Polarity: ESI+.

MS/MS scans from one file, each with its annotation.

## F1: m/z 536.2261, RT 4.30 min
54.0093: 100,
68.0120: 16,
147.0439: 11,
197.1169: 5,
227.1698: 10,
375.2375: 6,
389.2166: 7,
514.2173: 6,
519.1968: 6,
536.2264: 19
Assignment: Best formula C27H30FN7O2S as [M+H]+; not identified further.
Fragment ions: 147.0439 C9H7O2+ | 519.1968 C27H28FN6O2S+ (NH3 lost) | 536.2264 precursor

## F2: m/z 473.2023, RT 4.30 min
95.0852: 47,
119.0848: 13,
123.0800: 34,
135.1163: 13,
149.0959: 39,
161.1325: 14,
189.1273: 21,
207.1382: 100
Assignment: Ion formula C22H33O11+; adduct and structure open. Estimated probability 0.99.
Fragment ions: 95.0852 C7H11+ | 119.0848 C9H11+ | 123.0800 C8H11O+ | 135.1163 C10H15+ | 149.0959 C10H13O+ | 161.1325 C12H17+ | 189.1273 C13H17O+ | 207.1382 C13H19O2+

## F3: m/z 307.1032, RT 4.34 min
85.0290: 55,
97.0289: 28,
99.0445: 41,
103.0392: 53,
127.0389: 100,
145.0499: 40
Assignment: Ion formula C12H19O9+; adduct and structure open. Estimated probability 1.00.
Fragment ions: 85.0290 C4H5O2+ | 97.0289 C5H5O2+ | 99.0445 C5H7O2+ | 103.0392 C4H7O3+ | 127.0389 C6H7O3+ (C6H12O6 lost) | 145.0499 C6H9O4+ (C6H10O5 lost)

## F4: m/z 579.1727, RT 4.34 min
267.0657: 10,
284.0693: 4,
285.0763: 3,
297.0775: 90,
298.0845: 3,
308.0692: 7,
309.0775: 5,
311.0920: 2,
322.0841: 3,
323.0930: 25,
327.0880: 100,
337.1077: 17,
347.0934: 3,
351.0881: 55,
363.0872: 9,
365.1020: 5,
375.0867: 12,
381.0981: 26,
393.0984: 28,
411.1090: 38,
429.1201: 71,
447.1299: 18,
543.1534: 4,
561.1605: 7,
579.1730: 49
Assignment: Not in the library, but it fragments like Isovitexin 2''-O-arabinoside (O=c1cc(-c2ccc(O)cc2)oc2cc(O)c(C3OC(CO)C(O)C(O)C3OC3OCC(O)C(O)C3O)c(O)c12) offset by +14.0157 = +CH2. Formula C27H30O14, [M+H]+. Probably one more CH2 (methylated form or homolog); the site is not known.
Fragment ions: 267.0657 C16H11O4+ | 285.0763 C16H13O5+ | 297.0775 C17H13O5+ | 309.0775 C18H13O5+ | 311.0920 C18H15O5+ | 323.0930 C19H15O5+ | 327.0880 C18H15O6+ | 337.1077 C20H17O5+ | 351.0881 C20H15O6+ | 365.1020 C21H17O6+ | 381.0981 C21H17O7+ (C6H14O7 lost) | 411.1090 C22H19O8+ (C5H12O6 lost) | 429.1201 C22H21O9+ (C5H10O5 lost) | 447.1299 C22H23O10+ (C5H8O4 lost) | 579.1730 precursor

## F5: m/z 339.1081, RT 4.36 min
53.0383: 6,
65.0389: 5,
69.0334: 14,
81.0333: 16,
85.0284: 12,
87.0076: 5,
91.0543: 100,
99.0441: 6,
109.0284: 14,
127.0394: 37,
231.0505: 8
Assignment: Ion formula C16H19O8+; adduct and structure open. Estimated probability 1.00.
Fragment ions: 53.0383 C4H5+ | 65.0389 C5H5+ | 69.0334 C4H5O+ | 81.0333 C5H5O+ | 85.0284 C4H5O2+ | 87.0076 C3H3O3+ | 91.0543 C7H7+ | 99.0441 C5H7O2+ | 109.0284 C6H5O2+ | 127.0394 C6H7O3+ | 231.0505 C9H11O7+ (C7H8O lost)

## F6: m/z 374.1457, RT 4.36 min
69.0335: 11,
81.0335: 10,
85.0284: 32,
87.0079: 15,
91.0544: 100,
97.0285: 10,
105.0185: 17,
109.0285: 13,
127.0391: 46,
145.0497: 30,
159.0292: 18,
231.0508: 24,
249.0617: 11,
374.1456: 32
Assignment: Ion formula C16H24NO9+; adduct and structure open. Estimated probability 1.00.
Fragment ions: 69.0335 C4H5O+ | 81.0335 C5H5O+ | 85.0284 C4H5O2+ | 87.0079 C3H3O3+ | 91.0544 C7H7+ | 97.0285 C5H5O2+ | 105.0185 C3H5O4+ | 109.0285 C6H5O2+ | 127.0391 C6H7O3+ | 145.0497 C6H9O4+ | 159.0292 C6H7O5+ | 231.0508 C9H11O7+ (C7H13NO2 lost) | 249.0617 C9H13O8+ (C7H11NO lost) | 374.1456 precursor

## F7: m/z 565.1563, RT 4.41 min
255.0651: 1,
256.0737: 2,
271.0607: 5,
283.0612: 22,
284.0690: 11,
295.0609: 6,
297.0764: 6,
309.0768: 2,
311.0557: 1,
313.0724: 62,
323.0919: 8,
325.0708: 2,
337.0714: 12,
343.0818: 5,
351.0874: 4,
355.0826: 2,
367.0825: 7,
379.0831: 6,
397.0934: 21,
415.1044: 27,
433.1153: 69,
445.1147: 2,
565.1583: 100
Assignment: Likely formula C26H28O14 ([M+H]+, ion C26H29O14+). Estimated probability 0.98.
Fragment ions: 271.0607 C15H11O5+ | 283.0612 C16H11O5+ | 284.0690 C16H12O5+• | 295.0609 C17H11O5+ | 297.0764 C17H13O5+ | 313.0724 C17H13O6+ | 323.0919 C19H15O5+ | 337.0714 C19H13O6+ | 343.0818 C18H15O7+ | 351.0874 C20H15O6+ | 367.0825 C20H15O7+ (C6H14O7 lost) | 397.0934 C21H17O8+ (C5H12O6 lost) | 415.1044 C21H19O9+ (C5H10O5 lost) | 433.1153 C21H21O10+ (C5H8O4 lost) | 565.1583 precursor
Candidates for C26H28O14 [M+H]+, with the chance of each: O=c1cc(-c2ccc(O)cc2)oc2c(C3OC(CO)C(O)C(O)C3OC3OCC(O)C(O)C3O)c(O)cc(O)c12 (0.34) | Isovitexin 2''-O-arabinoside, O=c1cc(-c2ccc(O)cc2)oc2cc(O)c(C3OC(CO)C(O)C(O)C3OC3OCC(O)C(O)C3O)c(O)c12 (0.13) | none of these (0.53)

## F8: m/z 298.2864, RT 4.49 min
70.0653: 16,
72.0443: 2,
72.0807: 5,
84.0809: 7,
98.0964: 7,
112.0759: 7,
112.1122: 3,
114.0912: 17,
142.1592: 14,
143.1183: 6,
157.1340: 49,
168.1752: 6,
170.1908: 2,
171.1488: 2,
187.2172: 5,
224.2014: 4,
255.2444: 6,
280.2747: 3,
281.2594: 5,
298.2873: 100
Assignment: Likely formula C17H35N3O ([M+H]+, ion C17H36N3O+). Estimated probability 0.78.
Fragment ions: 70.0653 C4H8N+ | 72.0443 C3H6NO+ | 72.0807 C4H10N+ | 84.0809 C5H10N+ | 98.0964 C6H12N+ | 112.0759 C6H10NO+ (C11H26N2 lost) | 112.1122 C7H14N+ (C10H22N2O lost) | 114.0912 C6H12NO+ (C11H24N2 lost) | 142.1592 C9H20N+ (C8H16N2O lost) | 143.1183 C7H15N2O+ (C10H21N lost) | 157.1340 C8H17N2O+ (C9H19N lost) | 168.1752 C11H22N+ (C6H14N2O lost) | 170.1908 C11H24N+ (C6H12N2O lost) | 171.1488 C9H19N2O+ (C8H17N lost) | 187.2172 C11H27N2+ (C6H9NO lost) | 224.2014 C14H26NO+ (C3H10N2 lost) | 255.2444 C15H31N2O+ (C2H5N lost) | 280.2747 C17H34N3+ (H2O lost) | 281.2594 C17H33N2O+ (NH3 lost) | 298.2873 precursor

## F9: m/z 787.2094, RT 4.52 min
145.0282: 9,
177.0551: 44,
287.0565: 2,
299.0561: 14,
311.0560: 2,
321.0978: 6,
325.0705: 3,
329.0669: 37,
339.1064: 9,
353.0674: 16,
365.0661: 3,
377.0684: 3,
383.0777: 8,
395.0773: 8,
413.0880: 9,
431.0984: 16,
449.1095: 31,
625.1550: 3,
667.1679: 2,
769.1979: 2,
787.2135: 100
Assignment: COc1cc(C=CC(=O)OCC2OC(OC3C(c4c(O)cc5oc(-c6ccc(O)c(O)c6)cc(=O)c5c4O)OC(CO)C(O)C3O)C(O)C(O)C2O)ccc1O or a close isomer (C37H38O19, [M+H]+). Class: Flavonoids. Estimated probability 0.98.
Fragment ions: 145.0282 C9H5O2+ | 177.0551 C10H9O3+ | 287.0565 C15H11O6+ | 299.0561 C16H11O6+ | 311.0560 C17H11O6+ | 321.0978 C16H17O7+ | 325.0705 C18H13O6+ | 329.0669 C17H13O7+ | 339.1064 C16H19O8+ | 353.0674 C19H13O7+ | 365.0661 C20H13O7+ | 383.0777 C20H15O8+ | 395.0773 C21H15O8+ | 413.0880 C21H17O9+ | 431.0984 C21H19O10+ | 449.1095 C21H21O11+ | 625.1550 C31H29O14+ (C6H10O5 lost) | 667.1679 C33H31O15+ (C4H8O4 lost) | 769.1979 C37H37O18+ (H2O lost) | 787.2135 precursor
Candidates for C37H38O19 [M+H]+, with the chance of each: COc1cc(C=CC(=O)OCC2OC(OC3C(c4c(O)cc5oc(-c6ccc(O)c(O)c6)cc(=O)c5c4O)OC(CO)C(O)C3O)C(O)C(O)C2O)ccc1O (0.19) | 7-O-(6-feruoylglucosyl)isoorientin, COc1cc(C=CC(=O)OCC2OC(Oc3cc4oc(-c5ccc(O)c(O)c5)cc(=O)c4c(O)c3C3OC(CO)C(O)C(O)C3O)C(O)C(O)C2O)ccc1O (0.08) | none of these (0.73)

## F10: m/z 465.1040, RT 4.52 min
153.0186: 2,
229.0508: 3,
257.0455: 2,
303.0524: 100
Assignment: C21H20O12, seen as [M+H]+. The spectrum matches Hyperoside, O=c1c(OC2OC(CO)C(O)C(O)C2O)c(-c2ccc(O)c(O)c2)oc2cc(O)cc(O)c12 (MSI level 2). Could also be Quercimeritrin (O=c1c(O)c(-c2ccc(O)c(O)c2)oc2cc(OC3OC(CO)C(O)C(O)C3O)cc(O)c12).
Fragment ions: 153.0186 C7H5O4+ | 229.0508 C13H9O4+ | 257.0455 C14H9O5+

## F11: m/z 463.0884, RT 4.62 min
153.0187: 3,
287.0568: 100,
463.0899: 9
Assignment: Luteolin 7-glucuronide, O=C(O)C1OC(Oc2cc(O)c3c(=O)cc(-c4ccc(O)c(O)c4)oc3c2)C(O)C(O)C1O or a close isomer (C21H18O12, [M+H]+). Estimated probability 0.95.
Fragment ions: 287.0568 C15H11O6+ (C6H8O6 lost) | 463.0899 precursor
Candidates for C21H18O12 [M+H]+, with the chance of each: Luteolin 7-glucuronide, O=C(O)C1OC(Oc2cc(O)c3c(=O)cc(-c4ccc(O)c(O)c4)oc3c2)C(O)C(O)C1O (0.31) | Luteolin 3'-o-glucuronide, O=C(O)C1OC(Oc2cc(-c3cc(=O)c4c(O)cc(O)cc4o3)ccc2O)C(O)C(O)C1O (0.05) | none of these (0.64)

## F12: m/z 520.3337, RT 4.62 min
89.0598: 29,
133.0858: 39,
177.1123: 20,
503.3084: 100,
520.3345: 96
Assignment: undecaethylene glycol, OCCOCCOCCOCCOCCOCCOCCOCCOCCOCCOCCO; C22H46O12, [M+NH4]+. No standard was run. Estimated probability 0.96.
Fragment ions: 89.0598 C4H9O2+ (piece *CCOCCO) | 133.0858 C6H13O3+ (piece *CCOCCOCCO) | 177.1123 C8H17O4+ (piece *CCOCCOCCOCCO) | 503.3084 C22H47O12+ (NH3 lost) | 520.3345 precursor
Candidates for C22H46O12 [M+NH4]+, with the chance of each: undecaethylene glycol, OCCOCCOCCOCCOCCOCCOCCOCCOCCOCCOCCO (0.96) | none of these (0.04)

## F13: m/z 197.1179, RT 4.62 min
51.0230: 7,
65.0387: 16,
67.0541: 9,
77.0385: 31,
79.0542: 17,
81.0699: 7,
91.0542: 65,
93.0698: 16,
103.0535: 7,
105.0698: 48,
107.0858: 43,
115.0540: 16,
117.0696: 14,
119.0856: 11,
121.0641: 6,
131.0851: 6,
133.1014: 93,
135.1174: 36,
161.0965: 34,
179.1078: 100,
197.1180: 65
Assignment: Tentative: Loliolide (C11H16O3, [M+H]+), OC1CC(C)(C)C2=CC(=O)OC2(C)C1, or a close isomer.
Fragment ions: 77.0385 C6H5+ (C5H12O3 lost) | 79.0542 C6H7+ (C5H10O3 lost) | 81.0699 C6H9+ (C5H8O3 lost) | 91.0542 C7H7+ (C4H10O3 lost) | 93.0698 C7H9+ (C4H8O3 lost) | 103.0535 C8H7+ (C3H10O3 lost) | 105.0698 C8H9+ (C3H8O3 lost) | 107.0858 C8H11+ (C3H6O3 lost) | 115.0540 C9H7+ (C2H10O3 lost) | 117.0696 C9H9+ (C2H8O3 lost) | 119.0856 C9H11+ (C2H6O3 lost) | 121.0641 C8H9O+ (C3H8O2 lost) | 131.0851 C10H11+ (CH6O3 lost) | 133.1014 C10H13+ (CH2O2 + H2O lost) | 135.1174 C10H15+ (CH2O3 lost) | 161.0965 C11H13O+ (2 H2O lost) | 179.1078 C11H15O2+ (H2O lost) | 197.1180 precursor

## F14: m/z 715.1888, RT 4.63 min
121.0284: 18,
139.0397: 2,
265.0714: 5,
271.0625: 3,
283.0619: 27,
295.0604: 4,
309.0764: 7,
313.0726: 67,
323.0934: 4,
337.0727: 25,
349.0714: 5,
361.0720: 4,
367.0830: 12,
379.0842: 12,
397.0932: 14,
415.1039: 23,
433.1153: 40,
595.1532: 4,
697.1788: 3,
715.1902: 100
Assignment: Likely formula C34H34O17 ([M+H]+, ion C34H35O17+). Estimated probability 0.99.
Fragment ions: 121.0284 C7H5O2+ | 265.0714 C13H13O6+ | 283.0619 C16H11O5+ | 295.0604 C17H11O5+ | 309.0764 C18H13O5+ | 313.0726 C17H13O6+ | 323.0934 C19H15O5+ | 337.0727 C19H13O6+ | 349.0714 C20H13O6+ | 361.0720 C21H13O6+ | 367.0830 C20H15O7+ | 397.0932 C21H17O8+ | 415.1039 C21H19O9+ | 433.1153 C21H21O10+ | 697.1788 C34H33O16+ (H2O lost) | 715.1902 precursor
Candidates for C34H34O17 [M+H]+, with the chance of each: O=C(OCC1OC(OC2C(c3c(O)cc4oc(-c5ccc(O)cc5)cc(=O)c4c3O)OC(CO)C(O)C2O)C(O)C(O)C1O)c1ccc(O)cc1 (in silico) (0.15) | O=C(OCC1OC(Oc2cc3oc(-c4ccc(O)cc4)cc(=O)c3c(O)c2C2OC(CO)C(O)C(O)C2O)C(O)C(O)C1O)c1ccc(O)cc1 (in silico) (0.06) | none of these (0.79)

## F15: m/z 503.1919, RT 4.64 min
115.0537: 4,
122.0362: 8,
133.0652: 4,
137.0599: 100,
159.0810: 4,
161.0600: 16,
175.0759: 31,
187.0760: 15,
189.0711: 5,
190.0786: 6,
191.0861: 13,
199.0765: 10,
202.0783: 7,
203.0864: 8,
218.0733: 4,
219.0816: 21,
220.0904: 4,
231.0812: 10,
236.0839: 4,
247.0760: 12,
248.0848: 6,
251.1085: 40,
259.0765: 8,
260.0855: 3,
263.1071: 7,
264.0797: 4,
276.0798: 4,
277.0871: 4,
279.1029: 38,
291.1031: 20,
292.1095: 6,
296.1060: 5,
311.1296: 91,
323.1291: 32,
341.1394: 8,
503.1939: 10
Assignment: [M+H-H2O]+ of Dehydrodiconiferyl alcohol 4-O-beta-D-glucopyranoside (C26H32O11); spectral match. COc1cc(C2Oc3c(OC)cc(C=CCO)cc3C2CO)ccc1OC1OC(CO)C(O)C(O)C1O Stereochemistry is not determined.
Fragment ions: 133.0652 C9H9O+ | 137.0599 C8H9O2+ | 159.0810 C11H11O+ | 161.0600 C10H9O2+ | 175.0759 C11H11O2+ | 187.0760 C12H11O2+ | 191.0861 C15H11+ | 199.0765 C13H11O2+ | 203.0864 C16H11+ | 219.0816 C16H11O+ | 231.0812 C17H11O+ | 247.0760 C17H11O2+ | 251.1085 C17H15O2+ | 259.0765 C18H11O2+ | 263.1071 C18H15O2+ | 277.0871 C18H13O3+ | 279.1029 C18H15O3+ | 291.1031 C19H15O3+ | 311.1296 C19H19O4+ (C7H12O6 lost) | 323.1291 C20H19O4+ (C6H12O6 lost) | 503.1939 precursor

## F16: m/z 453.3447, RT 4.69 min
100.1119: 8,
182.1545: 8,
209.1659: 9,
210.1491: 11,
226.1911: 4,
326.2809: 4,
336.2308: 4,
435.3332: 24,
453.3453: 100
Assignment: Ion formula C24H45N4O4+; adduct and structure open. Estimated probability 1.00.
Fragment ions: 100.1119 C6H14N+ | 182.1545 C11H20NO+ | 209.1659 C12H21N2O+ | 210.1491 C12H20NO2+ | 226.1911 C12H24N3O+ | 326.2809 C18H36N3O2+ (C6H9NO2 lost) | 435.3332 C24H43N4O3+ (H2O lost) | 453.3453 precursor

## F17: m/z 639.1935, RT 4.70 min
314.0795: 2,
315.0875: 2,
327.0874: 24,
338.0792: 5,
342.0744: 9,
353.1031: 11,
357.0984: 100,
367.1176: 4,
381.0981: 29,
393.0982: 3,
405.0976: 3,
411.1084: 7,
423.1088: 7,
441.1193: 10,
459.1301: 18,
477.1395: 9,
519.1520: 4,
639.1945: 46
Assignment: Likely formula C29H34O16 ([M+H]+, ion C29H35O16+). Estimated probability 0.98.
Fragment ions: 327.0874 C18H15O6+ | 353.1031 C20H17O6+ | 357.0984 C19H17O7+ | 381.0981 C21H17O7+ | 411.1084 C22H19O8+ | 441.1193 C23H21O9+ (C6H14O7 lost) | 459.1301 C23H23O10+ (C6H12O6 lost) | 477.1395 C23H25O11+ (C6H10O5 lost) | 639.1945 precursor

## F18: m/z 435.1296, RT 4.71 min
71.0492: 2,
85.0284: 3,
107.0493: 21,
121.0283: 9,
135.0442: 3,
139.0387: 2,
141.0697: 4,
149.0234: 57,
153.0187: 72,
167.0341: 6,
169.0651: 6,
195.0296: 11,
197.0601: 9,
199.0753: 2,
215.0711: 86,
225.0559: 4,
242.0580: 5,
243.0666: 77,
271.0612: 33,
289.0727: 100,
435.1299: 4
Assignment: Ion formula C21H23O10+; adduct and structure open. Estimated probability 1.00.
Fragment ions: 107.0493 C7H7O+ | 121.0283 C7H5O2+ | 141.0697 C11H9+ | 149.0234 C8H5O3+ | 153.0187 C7H5O4+ | 167.0341 C8H7O4+ | 169.0651 C12H9O+ | 195.0296 C9H7O5+ | 197.0601 C13H9O2+ | 215.0711 C13H11O3+ | 225.0559 C14H9O3+ | 243.0666 C14H11O4+ (C7H12O6 lost) | 271.0612 C15H11O5+ (C6H12O5 lost) | 289.0727 C15H13O6+ (C6H10O4 lost) | 435.1299 precursor
